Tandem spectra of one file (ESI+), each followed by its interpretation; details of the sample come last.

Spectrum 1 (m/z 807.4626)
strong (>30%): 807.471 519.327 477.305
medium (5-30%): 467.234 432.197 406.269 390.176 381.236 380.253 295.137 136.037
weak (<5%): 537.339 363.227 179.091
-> Unassigned. tR 3.8 min.

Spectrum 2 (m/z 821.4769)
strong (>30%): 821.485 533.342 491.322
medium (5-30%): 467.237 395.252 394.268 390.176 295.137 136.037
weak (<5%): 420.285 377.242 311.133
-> Not annotated. tR 4.0 min.

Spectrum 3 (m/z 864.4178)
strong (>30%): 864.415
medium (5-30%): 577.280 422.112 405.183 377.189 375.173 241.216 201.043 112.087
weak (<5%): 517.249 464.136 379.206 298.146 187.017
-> No annotation. tR 4.1 min.

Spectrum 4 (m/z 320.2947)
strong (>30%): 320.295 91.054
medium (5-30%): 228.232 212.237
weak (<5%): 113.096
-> Ion C21H38NO+, likely [M]+ of C21H38NO; structure open. tR 4.1 min.
Chance of each structure for C21H38NO [M]+: benzyl-(12-hydroxydodecyl)-dimethylazanium, C[N+](C)(CCCCCCCCCCCCO)Cc1ccccc1 (48%); benzyl-(2-hydroxydodecyl)-dimethylazanium, CCCCCCCCCCC(O)C[N+](C)(C)Cc1ccccc1 (12%); benzyl-(11-hydroxydodecyl)-dimethylazanium, CC(O)CCCCCCCCCC[N+](C)(C)Cc1ccccc1 (10%); not listed (30%)
Assigned peaks: 320.295 precursor; 228.232 C14H30NO+; 212.237 C14H30N+; 113.096 C7H13O+; 91.054 C7H7+

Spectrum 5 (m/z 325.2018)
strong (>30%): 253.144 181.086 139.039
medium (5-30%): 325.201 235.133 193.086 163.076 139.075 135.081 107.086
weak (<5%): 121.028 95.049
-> Ion formula probably C18H29O5+. tR 4.3 min.
Assigned peaks: 325.201 precursor; 253.144 C14H21O4+; 235.133 C14H19O3+; 193.086 C11H13O3+; 181.086 C10H13O3+; 163.076 C10H11O2+; 139.075 C8H11O2+; 139.039 C7H7O3+; 135.081 C9H11O+; 121.028 C7H5O2+; 107.086 C8H11+; 95.049 C6H7O+

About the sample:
Sample origin: Amycolatopsis
MS platform: Q-Exactive
Preparation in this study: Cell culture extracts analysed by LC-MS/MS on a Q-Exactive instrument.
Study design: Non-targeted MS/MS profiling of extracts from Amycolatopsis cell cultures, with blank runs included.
This injection: method: Q-Exactive LC-MS/MS; material: cell culture extract
Data set: Amycolatopsis Extracts
